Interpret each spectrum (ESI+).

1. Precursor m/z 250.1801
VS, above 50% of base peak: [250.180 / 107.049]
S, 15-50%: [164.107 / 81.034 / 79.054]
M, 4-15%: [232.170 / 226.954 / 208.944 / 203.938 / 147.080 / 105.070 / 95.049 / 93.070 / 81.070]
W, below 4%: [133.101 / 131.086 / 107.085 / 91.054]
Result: Likely formula C15H23NO2 ([M+H]+, ion C15H24NO2+). Retention time: 28 s.
Possible structures for C15H23NO2 [M+H]+ (probability): CC(=CCC1NC(c2ccoc2)CCC1C)CO (0.30); none of these (0.70)
Assigned peaks: m/z 79.054 C6H7+; m/z 81.034 C5H5O+; m/z 81.070 C6H9+; m/z 91.054 C7H7+; m/z 93.070 C7H9+; m/z 95.049 C6H7O+; m/z 105.070 C8H9+; m/z 107.049 C7H7O+; m/z 107.085 C8H11+; m/z 131.086 C10H11+; m/z 133.101 C10H13+; m/z 147.080 C10H11O+; m/z 164.107 C10H14NO+ (loss of C5H10O); m/z 232.170 C15H22NO+ (loss of H2O); m/z 250.180 C15H24NO2+ (precursor)

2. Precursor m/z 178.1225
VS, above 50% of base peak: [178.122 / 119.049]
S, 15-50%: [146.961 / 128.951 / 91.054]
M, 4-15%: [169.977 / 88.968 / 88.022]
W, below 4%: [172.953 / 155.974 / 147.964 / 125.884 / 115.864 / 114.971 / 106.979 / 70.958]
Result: Composition C11H16NO+; not identified further. Retention time: 51 s.
Assigned peaks: m/z 91.054 C7H7+ (loss of C4H9NO); m/z 119.049 C8H7O+ (loss of C3H9N); m/z 178.122 C11H16NO+ (precursor)

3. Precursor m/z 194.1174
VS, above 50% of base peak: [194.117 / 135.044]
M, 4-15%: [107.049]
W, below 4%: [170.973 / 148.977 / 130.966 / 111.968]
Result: Composition C11H16NO2+; not identified further. Retention time: 53 s.
Assigned peaks: m/z 107.049 C7H7O+ (loss of C4H9NO); m/z 135.044 C8H7O2+ (loss of C3H9N); m/z 194.117 C11H16NO2+ (precursor)

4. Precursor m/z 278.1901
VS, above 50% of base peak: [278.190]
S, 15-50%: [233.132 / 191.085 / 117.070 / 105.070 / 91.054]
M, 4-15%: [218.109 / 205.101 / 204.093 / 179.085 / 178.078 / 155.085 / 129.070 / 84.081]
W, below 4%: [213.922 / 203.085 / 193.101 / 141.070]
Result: Putatively Amitriptyline (C20H23N, [M+H]+): CN(C)CCC=C1c2ccccc2CCc2ccccc21. Belongs to Benzenoids > Dibenzocycloheptenes. Retention time: 58 s.
Assigned peaks: m/z 84.081 C5H10N+; m/z 91.054 C7H7+ benzyl/tropylium; m/z 105.070 C8H9+; m/z 117.070 C9H9+; m/z 129.070 C10H9+; m/z 141.070 C11H9+; m/z 155.085 C12H11+; m/z 178.078 C14H10+•; m/z 179.085 C14H11+ (loss of C6H13N); m/z 191.085 C15H11+ (loss of C5H13N); m/z 193.101 C15H13+ (loss of C5H11N); m/z 204.093 C16H12+•; m/z 205.101 C16H13+ (*C=C1c2ccccc2CCc2ccccc21); m/z 218.109 C17H14+•; m/z 233.132 C18H17+ (loss of C2H7N); m/z 278.190 C20H24N+ (precursor)

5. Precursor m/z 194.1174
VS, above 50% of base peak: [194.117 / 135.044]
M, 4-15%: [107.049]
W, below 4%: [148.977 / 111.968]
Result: Composition C11H16NO2+; not identified further. Retention time: 76 s.
Assigned peaks: m/z 107.049 C7H7O+ (loss of C4H9NO); m/z 135.044 C8H7O2+ (loss of C3H9N); m/z 194.117 C11H16NO2+ (precursor)

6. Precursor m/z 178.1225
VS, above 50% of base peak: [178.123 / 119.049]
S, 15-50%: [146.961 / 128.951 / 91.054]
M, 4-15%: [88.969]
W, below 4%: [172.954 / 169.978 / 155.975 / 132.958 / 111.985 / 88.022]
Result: Composition C11H16NO+; not identified further. Retention time: 105 s.
Assigned peaks: m/z 91.054 C7H7+ (loss of C4H9NO); m/z 119.049 C8H7O+ (loss of C3H9N); m/z 178.123 C11H16NO+ (precursor)

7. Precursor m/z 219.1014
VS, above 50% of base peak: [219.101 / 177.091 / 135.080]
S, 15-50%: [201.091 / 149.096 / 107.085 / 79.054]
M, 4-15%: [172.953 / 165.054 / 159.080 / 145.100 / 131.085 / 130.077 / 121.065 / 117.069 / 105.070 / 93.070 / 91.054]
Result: Composition C13H15O3+; not identified further. Retention time: 124 s.
Assigned peaks: m/z 79.054 C6H7+; m/z 91.054 C7H7+; m/z 93.070 C7H9+; m/z 105.070 C8H9+; m/z 107.085 C8H11+; m/z 117.069 C9H9+; m/z 121.065 C8H9O+ (loss of C5H6O2); m/z 131.085 C10H11+ (loss of C3H4O3); m/z 135.080 C9H11O+ (loss of C4H4O2); m/z 145.100 C11H13+ (loss of C2H2O3); m/z 149.096 C10H13O+ (loss of C3H2O2); m/z 159.080 C11H11O+ (loss of C2H4O2); m/z 165.054 C9H9O3+ (loss of C4H6); m/z 177.091 C11H13O2+ (loss of C2H2O); m/z 201.091 C13H13O2+ (loss of H2O); m/z 219.101 C13H15O3+ (precursor)

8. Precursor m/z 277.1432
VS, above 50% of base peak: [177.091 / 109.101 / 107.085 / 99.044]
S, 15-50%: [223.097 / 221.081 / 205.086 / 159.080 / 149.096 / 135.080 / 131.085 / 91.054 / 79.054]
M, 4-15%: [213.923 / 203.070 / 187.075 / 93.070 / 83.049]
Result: Composition C16H21O4+; not identified further. Retention time: 161 s.
Assigned peaks: m/z 79.054 C6H7+; m/z 83.049 C5H7O+; m/z 91.054 C7H7+; m/z 93.070 C7H9+; m/z 99.044 C5H7O2+; m/z 107.085 C8H11+; m/z 109.101 C8H13+; m/z 131.085 C10H11+; m/z 135.080 C9H11O+; m/z 149.096 C10H13O+; m/z 159.080 C11H11O+; m/z 177.091 C11H13O2+; m/z 187.075 C12H11O2+ (loss of C4H10O2); m/z 203.070 C12H11O3+ (loss of C4H10O); m/z 205.086 C12H13O3+ (loss of C4H8O); m/z 221.081 C12H13O4+ (loss of C4H8); m/z 223.097 C12H15O4+ (loss of C4H6)

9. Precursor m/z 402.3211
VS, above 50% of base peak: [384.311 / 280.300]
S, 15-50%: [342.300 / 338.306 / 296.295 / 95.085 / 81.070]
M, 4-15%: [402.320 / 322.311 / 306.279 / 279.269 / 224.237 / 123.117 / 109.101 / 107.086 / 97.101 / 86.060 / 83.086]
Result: Likely formula C22H43NO5 ([M+H]+, ion C22H44NO5+). Retention time: 171 s.
Assigned peaks: m/z 81.070 C6H9+; m/z 83.086 C6H11+; m/z 86.060 C4H8NO+; m/z 95.085 C7H11+; m/z 97.101 C7H13+; m/z 107.086 C8H11+; m/z 109.101 C8H13+; m/z 123.117 C9H15+; m/z 224.237 C15H30N+; m/z 279.269 C19H35O+; m/z 280.300 C19H38N+; m/z 296.295 C19H38NO+; m/z 306.279 C20H36NO+ (loss of C2H8O4); m/z 322.311 C21H40NO+ (loss of CH4O4); m/z 338.306 C21H40NO2+ (loss of CH2O2 + H2O); m/z 342.300 C20H40NO3+ (loss of C2H4O2); m/z 384.311 C22H42NO4+ (loss of H2O); m/z 402.320 C22H44NO5+ (precursor)

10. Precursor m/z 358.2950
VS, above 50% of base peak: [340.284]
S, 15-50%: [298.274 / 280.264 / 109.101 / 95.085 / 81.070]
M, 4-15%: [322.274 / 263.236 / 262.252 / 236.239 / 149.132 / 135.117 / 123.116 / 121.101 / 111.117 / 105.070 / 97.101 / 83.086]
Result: Composition C20H40NO4+; not identified further. Retention time: 183 s.
Assigned peaks: m/z 81.070 C6H9+; m/z 83.086 C6H11+; m/z 95.085 C7H11+; m/z 97.101 C7H13+; m/z 105.070 C8H9+; m/z 109.101 C8H13+; m/z 111.117 C8H15+; m/z 121.101 C9H13+; m/z 123.116 C9H15+; m/z 135.117 C10H15+; m/z 149.132 C11H17+; m/z 263.236 C18H31O+ (loss of C2H9NO3); m/z 280.264 C18H34NO+ (loss of C2H6O3); m/z 298.274 C18H36NO2+ (loss of C2H4O2); m/z 322.274 C20H36NO2+ (loss of 2 H2O); m/z 340.284 C20H38NO3+ (loss of H2O)

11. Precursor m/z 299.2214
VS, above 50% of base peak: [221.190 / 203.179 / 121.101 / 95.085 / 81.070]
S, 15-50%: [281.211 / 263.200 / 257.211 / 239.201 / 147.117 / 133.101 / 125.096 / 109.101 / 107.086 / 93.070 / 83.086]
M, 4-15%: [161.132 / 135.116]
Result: Composition C17H31O4+; not identified further. Retention time: 190 s.
Assigned peaks: m/z 81.070 C6H9+; m/z 83.086 C6H11+; m/z 93.070 C7H9+; m/z 95.085 C7H11+; m/z 107.086 C8H11+; m/z 109.101 C8H13+; m/z 121.101 C9H13+; m/z 125.096 C8H13O+; m/z 133.101 C10H13+; m/z 135.116 C10H15+; m/z 147.117 C11H15+; m/z 161.132 C12H17+; m/z 203.179 C15H23+ (loss of C2H8O4); m/z 221.190 C15H25O+ (loss of C2H6O3); m/z 239.201 C15H27O2+ (loss of C2H4O2); m/z 257.211 C15H29O3+ (loss of C2H2O); m/z 263.200 C17H27O2+ (loss of 2 H2O); m/z 281.211 C17H29O3+ (loss of H2O)

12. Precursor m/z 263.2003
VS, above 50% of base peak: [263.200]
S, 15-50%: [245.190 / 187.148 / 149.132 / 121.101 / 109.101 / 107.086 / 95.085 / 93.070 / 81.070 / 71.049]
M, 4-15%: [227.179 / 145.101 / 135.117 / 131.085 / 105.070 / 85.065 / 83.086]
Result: Composition C17H27O2+; not identified further. May be an in-source fragment of scan 11. Retention time: 190 s.
Assigned peaks: m/z 71.049 C4H7O+; m/z 81.070 C6H9+; m/z 83.086 C6H11+; m/z 85.065 C5H9O+; m/z 93.070 C7H9+; m/z 95.085 C7H11+; m/z 105.070 C8H9+; m/z 107.086 C8H11+; m/z 109.101 C8H13+; m/z 121.101 C9H13+; m/z 131.085 C10H11+; m/z 135.117 C10H15+; m/z 145.101 C11H13+; m/z 149.132 C11H17+; m/z 187.148 C14H19+ (loss of C3H8O2); m/z 227.179 C17H23+ (loss of 2 H2O); m/z 245.190 C17H25O+ (loss of H2O); m/z 263.200 C17H27O2+ (precursor)

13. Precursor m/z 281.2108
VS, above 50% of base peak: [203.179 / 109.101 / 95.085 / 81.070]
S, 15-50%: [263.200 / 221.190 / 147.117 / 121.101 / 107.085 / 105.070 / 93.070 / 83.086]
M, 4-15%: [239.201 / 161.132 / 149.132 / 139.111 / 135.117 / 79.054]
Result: Composition C17H29O3+; not identified further. Possibly an in-source product of scan 11. Retention time: 191 s.
Assigned peaks: m/z 79.054 C6H7+; m/z 81.070 C6H9+; m/z 83.086 C6H11+; m/z 93.070 C7H9+; m/z 95.085 C7H11+; m/z 105.070 C8H9+; m/z 107.085 C8H11+; m/z 109.101 C8H13+; m/z 121.101 C9H13+; m/z 135.117 C10H15+; m/z 139.111 C9H15O+; m/z 147.117 C11H15+; m/z 149.132 C11H17+; m/z 161.132 C12H17+; m/z 203.179 C15H23+ (loss of C2H6O3); m/z 221.190 C15H25O+ (loss of C2H4O2); m/z 239.201 C15H27O2+ (loss of C2H2O); m/z 263.200 C17H27O2+ (loss of H2O)

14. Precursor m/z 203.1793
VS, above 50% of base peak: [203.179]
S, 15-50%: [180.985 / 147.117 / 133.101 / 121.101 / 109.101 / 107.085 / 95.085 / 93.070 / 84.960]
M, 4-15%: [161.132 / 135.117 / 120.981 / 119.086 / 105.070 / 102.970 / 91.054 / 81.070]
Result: Composition C15H23+; not identified further. Retention time: 191 s.
Assigned peaks: m/z 81.070 C6H9+; m/z 91.054 C7H7+; m/z 93.070 C7H9+; m/z 95.085 C7H11+; m/z 105.070 C8H9+ (loss of C7H14); m/z 107.085 C8H11+ (loss of C7H12); m/z 109.101 C8H13+ (loss of C7H10); m/z 119.086 C9H11+ (loss of C6H12); m/z 121.101 C9H13+ (loss of C6H10); m/z 133.101 C10H13+ (loss of C5H10); m/z 135.117 C10H15+ (loss of C5H8); m/z 147.117 C11H15+ (loss of C4H8); m/z 161.132 C12H17+ (loss of C3H6); m/z 203.179 C15H23+ (precursor)

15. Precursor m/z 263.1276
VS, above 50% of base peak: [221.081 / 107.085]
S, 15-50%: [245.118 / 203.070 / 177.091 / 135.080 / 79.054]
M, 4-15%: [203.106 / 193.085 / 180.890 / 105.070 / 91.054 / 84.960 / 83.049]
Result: Composition C15H19O4+; not identified further. Retention time: 203 s.
Assigned peaks: m/z 79.054 C6H7+; m/z 83.049 C5H7O+; m/z 91.054 C7H7+; m/z 105.070 C8H9+; m/z 107.085 C8H11+; m/z 135.080 C9H11O+; m/z 177.091 C11H13O2+ (loss of C4H6O2); m/z 203.070 C12H11O3+ (loss of C3H8O); m/z 203.106 C13H15O2+ (loss of C2H4O2); m/z 221.081 C12H13O4+ (loss of C3H6)

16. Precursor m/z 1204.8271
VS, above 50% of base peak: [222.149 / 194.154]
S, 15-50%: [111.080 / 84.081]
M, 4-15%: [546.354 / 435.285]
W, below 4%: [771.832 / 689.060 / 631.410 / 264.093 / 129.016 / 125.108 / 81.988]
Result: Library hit: Leucinostatin B; C61H109N11O13; [M+H]+; C(C)(C)CC(NC(=O)C(C)(C)NC(=O)C(NC(=O)C(CC(C)CC(O)CC(=O)CC)NC(=O)C1CC(C)CN1C(=O)C=CC(C)CC)C(O)C(C)C)C(=O)NC(CC(C)C)C(=O)NC(C)(C)C(=O)NC(C)(C)C(=O)NCCC(=O)NC(C)CNC. No standard was run, so an isomer is possible. (Organic acids and derivatives > Carboxylic acids and derivatives). Retention time: 223 s.
Assigned peaks: m/z 84.081 C5H10N+; m/z 111.080 C7H11O+; m/z 125.108 C7H13N2+; m/z 194.154 C12H20NO+; m/z 222.149 C13H20NO2+

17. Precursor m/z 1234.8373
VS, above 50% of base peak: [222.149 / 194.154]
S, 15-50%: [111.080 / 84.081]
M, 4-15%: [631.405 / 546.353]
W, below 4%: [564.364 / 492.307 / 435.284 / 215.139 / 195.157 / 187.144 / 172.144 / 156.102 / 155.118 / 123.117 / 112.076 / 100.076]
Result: Composition C62H112N11O14+; not identified further. Likely class: Peptidomimetics. Retention time: 272 s.
Assigned peaks: m/z 84.081 C5H10N+; m/z 111.080 C7H11O+; m/z 194.154 C12H20NO+; m/z 222.149 C13H20NO2+

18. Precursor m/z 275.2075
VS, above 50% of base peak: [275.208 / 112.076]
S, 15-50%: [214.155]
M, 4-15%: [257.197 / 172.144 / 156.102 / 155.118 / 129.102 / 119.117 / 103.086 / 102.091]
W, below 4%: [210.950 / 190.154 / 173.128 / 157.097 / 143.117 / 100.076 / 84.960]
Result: The ion is best explained as C12H27N4O3+. Retention time: 276 s.
Assigned peaks: m/z 102.091 C5H12NO+; m/z 103.086 C4H11N2O+; m/z 112.076 C6H10NO+; m/z 119.117 C5H15N2O+; m/z 129.102 C6H13N2O+; m/z 155.118 C8H15N2O+; m/z 156.102 C8H14NO2+; m/z 172.144 C8H18N3O+; m/z 214.155 C10H20N3O2+ (loss of C2H7NO); m/z 257.197 C12H25N4O2+ (loss of H2O); m/z 275.208 C12H27N4O3+ (precursor)

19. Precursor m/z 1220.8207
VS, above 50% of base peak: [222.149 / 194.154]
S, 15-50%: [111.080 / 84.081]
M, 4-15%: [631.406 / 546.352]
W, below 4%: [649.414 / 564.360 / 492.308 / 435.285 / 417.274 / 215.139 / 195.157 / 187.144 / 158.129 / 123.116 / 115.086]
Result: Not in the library, but it fragments like Leucinostatin K (CCC(=O)CC(O)CC(C)CC(NC(=O)C1CC(C)CN1C(=O)C=CC(C)CC)C(=O)NC(C(=O)NC(C)(C)C(=O)NC(CC(C)C)C(=O)NC(CC(C)C)C(=O)NC(C)(C)C(=O)NC(C)(C)C(=O)NCCC(=O)NC(C)C[N+](C)(C)[O-])C(O)C(C)C) offset by -14.0157 = -CH2. So [M+H]+ of C61H109N11O14. Most simply one CH2 fewer (demethylated form or lower homolog), position undetermined. Retention time: 277 s.
Assigned peaks: m/z 84.081 C5H10N+; m/z 111.080 C7H11O+; m/z 115.086 C5H11N2O+; m/z 123.116 C9H15+; m/z 158.129 C7H16N3O+; m/z 187.144 C9H19N2O2+; m/z 194.154 C12H20NO+; m/z 215.139 C10H19N2O3+; m/z 222.149 C13H20NO2+; m/z 435.285 C24H39N2O5+

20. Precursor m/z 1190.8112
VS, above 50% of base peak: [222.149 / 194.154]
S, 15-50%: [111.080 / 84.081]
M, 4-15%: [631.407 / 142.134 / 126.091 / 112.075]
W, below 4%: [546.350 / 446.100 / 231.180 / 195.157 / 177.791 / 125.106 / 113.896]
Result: CCC(=O)CC(O)CC(C)CC(NC(=O)C1CC(C)CN1C(=O)C=CC(C)CC)C(=O)NC(C(=O)NC(C)(C)C(=O)NC(CC(C)C)C(=O)NC(CC(C)C)C(=O)NC(C)(C)C(=O)NC(C)(C)C(=O)NCCC(=O)NC(C)CN)C(O)C(C)C or a close isomer (C60H107N11O13, [M+H]+). Likely class: Peptidomimetics. Retention time: 287 s.
Possible structures for C60H107N11O13 [M+H]+ (probability): CCC(=O)CC(O)CC(C)CC(NC(=O)C1CC(C)CN1C(=O)C=CC(C)CC)C(=O)NC(C(=O)NC(C)(C)C(=O)NC(CC(C)C)C(=O)NC(CC(C)C)C(=O)NC(C)(C)C(=O)NC(C)(C)C(=O)NCCC(=O)NC(C)CN)C(O)C(C)C (0.95); none of these (0.05)
Assigned peaks: m/z 84.081 C5H10N+; m/z 111.080 C7H11O+; m/z 112.075 C6H10NO+; m/z 126.091 C7H12NO+; m/z 142.134 C7H16N3+; m/z 194.154 C12H20NO+; m/z 222.149 C13H20NO2+

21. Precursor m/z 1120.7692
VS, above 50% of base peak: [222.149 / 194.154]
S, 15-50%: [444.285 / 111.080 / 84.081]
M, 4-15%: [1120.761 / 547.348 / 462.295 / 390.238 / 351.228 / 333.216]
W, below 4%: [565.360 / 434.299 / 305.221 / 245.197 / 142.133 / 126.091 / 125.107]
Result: Composition C56H102N11O12+; not identified further. Likely class: Peptidomimetics. Retention time: 298 s.
Assigned peaks: m/z 84.081 C5H10N+; m/z 111.080 C7H11O+; m/z 194.154 C12H20NO+; m/z 222.149 C13H20NO2+; m/z 333.216 C19H29N2O3+; m/z 390.238 C21H32N3O4+; m/z 444.285 C25H38N3O4+; m/z 462.295 C25H40N3O5+; m/z 1120.761 C56H102N11O12+ (precursor)

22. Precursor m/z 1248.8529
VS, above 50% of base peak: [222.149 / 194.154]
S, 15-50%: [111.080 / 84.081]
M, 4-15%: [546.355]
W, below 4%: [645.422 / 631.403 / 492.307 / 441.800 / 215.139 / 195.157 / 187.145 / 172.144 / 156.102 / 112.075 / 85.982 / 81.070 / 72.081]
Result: Composition C63H114N11O14+; not identified further. Likely class: Peptidomimetics. Retention time: 302 s.
Assigned peaks: m/z 84.081 C5H10N+; m/z 111.080 C7H11O+; m/z 194.154 C12H20NO+; m/z 222.149 C13H20NO2+

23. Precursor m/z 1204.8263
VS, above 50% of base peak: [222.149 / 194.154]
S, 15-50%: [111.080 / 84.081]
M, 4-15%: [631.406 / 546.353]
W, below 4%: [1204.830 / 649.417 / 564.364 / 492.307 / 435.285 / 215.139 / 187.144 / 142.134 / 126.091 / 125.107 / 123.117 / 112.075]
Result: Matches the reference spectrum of Leucinostatin B. Formula C61H109N11O13, ion [M+H]+, structure C(CC(C)CC(O)CC(=O)CC)(NC(=O)C1CC(C)CN1C(=O)C=CC(C)CC)C(=O)NC(C(=O)NC(C)(C)C(=O)NC(CC(C)C)C(=O)NC(CC(C)C)C(=O)NC(C)(C)C(=O)NC(C)(C)C(=O)NCCC(=O)NC(C)CNC)C(O)C(C)C. No standard was run, so an isomer is possible. Class: Organic acids and derivatives > Carboxylic acids and derivatives. Retention time: 311 s.
Assigned peaks: m/z 84.081 C5H10N+; m/z 111.080 C7H11O+; m/z 112.075 C6H10NO+; m/z 123.117 C9H15+; m/z 125.107 C7H13N2+; m/z 126.091 C7H12NO+; m/z 142.134 C7H16N3+; m/z 187.144 C9H19N2O2+; m/z 194.154 C12H20NO+; m/z 215.139 C10H19N2O3+; m/z 222.149 C13H20NO2+; m/z 435.285 C24H39N2O5+; m/z 1204.830 C61H110N11O13+ (precursor)

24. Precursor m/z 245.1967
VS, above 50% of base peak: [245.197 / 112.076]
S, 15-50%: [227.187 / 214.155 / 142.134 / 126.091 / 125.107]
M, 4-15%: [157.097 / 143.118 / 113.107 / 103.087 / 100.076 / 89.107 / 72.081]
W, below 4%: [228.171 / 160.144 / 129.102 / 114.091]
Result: Precursor ion composition C11H25N4O2+; no structure assigned. Retention time: 317 s.
Assigned peaks: m/z 72.081 C4H10N+; m/z 89.107 C4H13N2+; m/z 100.076 C5H10NO+; m/z 103.087 C4H11N2O+; m/z 112.076 C6H10NO+; m/z 113.107 C6H13N2+; m/z 125.107 C7H13N2+; m/z 126.091 C7H12NO+; m/z 142.134 C7H16N3+; m/z 143.118 C7H15N2O+; m/z 157.097 C7H13N2O2+ (loss of C4H12N2); m/z 214.155 C10H20N3O2+ (loss of CH5N); m/z 227.187 C11H23N4O+ (loss of H2O); m/z 245.197 C11H25N4O2+ (precursor)

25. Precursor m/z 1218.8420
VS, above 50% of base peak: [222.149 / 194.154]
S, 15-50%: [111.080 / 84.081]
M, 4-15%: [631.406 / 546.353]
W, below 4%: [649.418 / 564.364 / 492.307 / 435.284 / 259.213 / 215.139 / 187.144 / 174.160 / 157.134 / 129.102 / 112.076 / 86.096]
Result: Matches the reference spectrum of Leucinostatin A. Formula C62H111N11O13, ion [M+H]+, structure CCC(=O)CC(O)CC(C)CC(NC(=O)C1CC(C)CN1C(=O)C=CC(C)CC)C(=O)NC(C(=O)NC(C)(C)C(=O)NC(CC(C)C)C(=O)NC(CC(C)C)C(=O)NC(C)(C)C(=O)NC(C)(C)C(=O)NCCC(=O)NC(C)CN(C)C)C(O)C(C)C. No standard was run, so an isomer is possible. (Peptidomimetics). Retention time: 337 s.
Assigned peaks: m/z 84.081 C5H10N+; m/z 86.096 C5H12N+; m/z 111.080 C7H11O+; m/z 112.076 C6H10NO+; m/z 129.102 C6H13N2O+; m/z 157.134 C8H17N2O+; m/z 174.160 C8H20N3O+; m/z 187.144 C9H19N2O2+; m/z 194.154 C12H20NO+; m/z 215.139 C10H19N2O3+; m/z 222.149 C13H20NO2+; m/z 259.213 C12H27N4O2+; m/z 435.284 C24H39N2O5+

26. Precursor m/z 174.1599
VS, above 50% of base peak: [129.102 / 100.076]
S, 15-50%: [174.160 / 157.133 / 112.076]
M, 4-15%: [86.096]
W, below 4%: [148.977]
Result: Composition C8H20N3O+; not identified further. Retention time: 346 s.
Assigned peaks: m/z 86.096 C5H12N+ (loss of C3H8N2O); m/z 100.076 C5H10NO+ (loss of C3H10N2); m/z 129.102 C6H13N2O+ (loss of C2H7N); m/z 157.133 C8H17N2O+ (loss of NH3); m/z 174.160 C8H20N3O+ (precursor)

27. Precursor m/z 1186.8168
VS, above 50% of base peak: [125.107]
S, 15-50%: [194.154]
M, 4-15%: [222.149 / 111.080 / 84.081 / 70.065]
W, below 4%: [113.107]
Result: Composition C61H108N11O12+; not identified further. Likely class: Peptidomimetics. Retention time: 362 s.
Possible structures (probability): Leucinostatin B, CCC(=O)CC(O)CC(C)CC(NC(=O)C1CC(C)CN1C(=O)C=CC(C)CC)C(=O)NC(C(=O)NC(C)(C)C(=O)NC(CC(C)C)C(=O)NC(CC(C)C)C(=O)NC(C)(C)C(=O)NC(C)(C)C(=O)NCCC(=O)NC(C)CNC)C(O)C(C)C as [M+H-H2O]+ (0.30); CCC(=O)C=CCC(C)CC(NC(=O)C1CC(C)CN1C(=O)C=CC(C)CC)C(=O)NC(C(=O)NC(C)(C)C(=O)NC(CC(C)C)C(=O)NC(CC(C)C)C(=O)NC(C)(C)C(=O)NC(C)(C)C(=O)NCCC(=O)NC(C)CNC)C(O)C(C)C as [M+H]+ (0.21); none of these (0.49)
Assigned peaks: m/z 70.065 C4H8N+; m/z 84.081 C5H10N+; m/z 111.080 C7H11O+; m/z 125.107 C7H13N2+; m/z 194.154 C12H20NO+; m/z 222.149 C13H20NO2+

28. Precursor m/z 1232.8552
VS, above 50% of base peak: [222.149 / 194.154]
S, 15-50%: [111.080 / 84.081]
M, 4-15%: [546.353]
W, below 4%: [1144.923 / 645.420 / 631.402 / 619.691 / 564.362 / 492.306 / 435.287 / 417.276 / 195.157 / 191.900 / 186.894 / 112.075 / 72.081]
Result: Composition C63H114N11O13+; not identified further. Likely class: Peptidomimetics. Retention time: 376 s.
Assigned peaks: m/z 84.081 C5H10N+; m/z 111.080 C7H11O+; m/z 194.154 C12H20NO+; m/z 222.149 C13H20NO2+

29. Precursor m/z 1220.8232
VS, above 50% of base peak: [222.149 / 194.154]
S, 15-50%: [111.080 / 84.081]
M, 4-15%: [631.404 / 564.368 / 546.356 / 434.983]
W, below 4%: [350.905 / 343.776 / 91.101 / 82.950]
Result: Composition C61H110N11O14+; not identified further. Likely class: Peptidomimetics. Retention time: 406 s.
Assigned peaks: m/z 84.081 C5H10N+; m/z 111.080 C7H11O+; m/z 194.154 C12H20NO+; m/z 222.149 C13H20NO2+

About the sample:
Instrument: Q Exactive
Material: leucinostatin A and B authentic standard
Run type: standard
Study: Fungal symbiont annotation validation
MassIVE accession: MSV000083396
